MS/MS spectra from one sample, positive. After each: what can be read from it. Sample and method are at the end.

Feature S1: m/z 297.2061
• 79.0544 → 317 [C6H7+]
• 81.0700 → 906 [C6H9+]
• 83.0857 → 453 [C6H11+]
• 93.0699 → 591 [C7H9+]
• 95.0855 → 999 [C7H11+]
• 99.0805 → 281 [C6H11O+ (loss of C11H18O3)]
• 107.0855 → 685 [C8H11+ (loss of C9H18O4)]
• 109.1011 → 650 [C8H13+ (loss of C9H16O4)]
• 111.0804 → 952 [C7H11O+ (loss of C10H18O3)]
• 119.0857 → 282 [C9H11+ (loss of C8H18O4)]
• 121.1011 → 676
• 125.0960 → 446
• 127.1119 → 352
• 133.1013 → 317
• 135.1167 → 538 [C10H15+ (loss of C7H14O4)]
• 149.1326 → 278 [C11H17+ (loss of C6H12O4)]
• 163.1119 → 286 [C11H15O+ (loss of C6H14O3)]
• 223.2059 → 465
• 251.2012 → 301 [C16H27O2+ (loss of CH2O2)]
• 261.1863 → 277
• 279.1957 → 571 [C17H27O3+ (loss of H2O)]
• 279.2315 → 400
ID: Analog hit: Brassylic acid | O=C(O)CCCCCCCCCCCC(=O)O | [M+H-H2O]+ | delta +70.0419 | +C4H6O. That gives C17H29O4+. The scaffold is a hypothesis. It comes off at 299 s.

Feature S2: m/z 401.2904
• 79.0546 → 158 [C6H7+]
• 81.0337 → 346 [C5H5O+]
• 81.0701 → 477 [C6H9+]
• 83.0493 → 560 [C5H7O+]
• 83.0857 → 439 [C6H11+]
• 85.0286 → 235 [C4H5O2+]
• 93.0699 → 273 [C7H9+]
• 95.0856 → 528 [C7H11+]
• 97.1011 → 236 [C7H13+]
• 99.0443 → 242 [C5H7O2+]
• 107.0856 → 293 [C8H11+]
• 109.1011 → 315 [C8H13+]
• 111.0441 → 353 [C6H7O2+]
• 121.1012 → 434
• 123.0805 → 215
• 123.1168 → 153 [C9H15+]
• 125.0961 → 183
• 129.0547 → 999 [C6H9O3+]
• 135.1166 → 237 [C10H15+]
• 147.0652 → 165 [C6H11O4+]
• 237.2214 → 166 [C16H29O+ (loss of C6H12O5)]
• 383.2782 → 267 [C22H39O5+ (loss of H2O)]
ID: C22H41O6+; most likely C22H40O6 as [M+H]+. No structure assigned. (p = 0.76). It comes off at 307 s.
Possible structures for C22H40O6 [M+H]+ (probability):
- 0.13 CCCCCCC=CCCCCCCCC(=O)OCC(O)C1OCC(O)C1O
- 0.07 CCCCCCC=CCCCCCCCC(=O)OC(CO)C1OCC(O)C1O
- 0.80 other

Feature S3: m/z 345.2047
• 81.0701 → 86 [C6H9+]
• 93.0700 → 84 [C7H9+]
• 95.0856 → 99 [C7H11+]
• 105.0699 → 78 [C8H9+]
• 107.0855 → 96 [C8H11+]
• 109.1013 → 84 [C8H13+]
• 119.0855 → 90 [C9H11+]
• 121.1012 → 61
• 131.0858 → 57 [C10H11+]
• 133.1012 → 86 [C10H13+]
• 145.1013 → 87 [C11H13+]
• 147.1168 → 99 [C11H15+ (loss of C10H14O4)]
• 157.1016 → 81 [C12H13+ (loss of C9H16O4)]
• 159.1169 → 100 [C12H15+ (loss of C9H14O4)]
• 171.0805 → 102 [C12H11O+ (loss of C9H18O3)]
• 173.1328 → 65 [C13H17+ (loss of C8H12O4)]
• 203.1066 → 999 [C13H15O2+ (loss of C8H14O2)]
• 227.1430 → 94 [C16H19O+ (loss of C5H10O3)]
• 285.1852 → 152 [C19H25O2+ (loss of C2H4O2)]
• 327.1952 → 68 [C21H27O3+ (loss of H2O)]
• 327.2328 → 62
• 345.2050 → 653 [precursor]
ID: C21H29O4+; most likely C21H28O4 as [M+H]+. No structure assigned. (p = 0.82). It comes off at 304 s.
Possible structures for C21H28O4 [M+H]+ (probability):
- 0.28 Methyl 15-hydroxy-7-oxodehydroabietate, COC(=O)C1(C)CCCC2(C)c3ccc(C(C)(C)O)cc3C(=O)CC12
- 0.10 COC(=O)C1(C)CCCC2(C)c3cc(OC)c(C(C)=O)cc3CCC12
- 0.62 other

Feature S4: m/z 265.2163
• 79.0544 → 83 [C6H7+ (loss of C11H22O2)]
• 81.0700 → 143 [C6H9+ (loss of C11H20O2)]
• 83.0492 → 59 [C5H7O+ (loss of C12H22O)]
• 83.0856 → 37
• 93.0699 → 183 [C7H9+ (loss of C10H20O2)]
• 95.0855 → 156 [C7H11+ (loss of C10H18O2)]
• 97.0648 → 70 [C6H9O+ (loss of C11H20O)]
• 97.1011 → 33
• 107.0855 → 75 [C8H11+ (loss of C9H18O2)]
• 109.1012 → 63 [C8H13+ (loss of C9H16O2)]
• 111.0804 → 46 [C7H11O+ (loss of C10H18O)]
• 121.1012 → 136
• 123.1167 → 38
• 131.0854 → 26
• 135.0806 → 27
• 135.1168 → 60 [C10H15+ (loss of C7H14O2)]
• 139.1117 → 999 [C9H15O+ (loss of C8H14O)]
• 149.0962 → 36
• 149.1324 → 26
• 219.2108 → 26
• 247.2056 → 54 [C17H27O+ (loss of H2O)]
• 265.2165 → 189 [precursor]
ID: Ion formula C17H29O2+; adduct and structure open. (p = 1.00). It comes off at 316 s.

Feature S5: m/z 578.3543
• 81.0701 → 282 [C6H9+]
• 83.0493 → 999 [C5H7O+]
• 83.0856 → 388 [C6H11+]
• 93.0698 → 247 [C7H9+]
• 95.0855 → 274 [C7H11+]
• 97.0652 → 290 [C6H9O+]
• 97.1012 → 412 [C7H13+]
• 101.0597 → 626 [C5H9O2+]
• 107.0855 → 384 [C8H11+]
• 111.0440 → 979 [C6H7O2+]
• 111.0805 → 311 [C7H11O+]
• 121.1010 → 272
• 125.0962 → 715
• 129.0547 → 320 [C6H9O3+]
• 135.1166 → 255 [C10H15+]
• 175.0964 → 243 [C8H15O4+]
• 189.1123 → 478 [C9H17O4+]
• 217.1426 → 239 [C11H21O4+]
• 227.1276 → 398 [C12H19O4+]
• 355.2092 → 265
• 525.3080 → 467
• 543.3166 → 379 [C28H47O10+ (loss of H2O + NH3)]
ID: C28H52NO11+; most likely C28H48O11 as [M+NH4]+. No structure assigned. (p = 0.95). It comes off at 294 s.

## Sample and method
Study organism: Homo sapiens
Instrument: Q Exactive
Extract: ethanol
Material: surface swab
Setting: house
Data set: Homechem LCMS data
Accession: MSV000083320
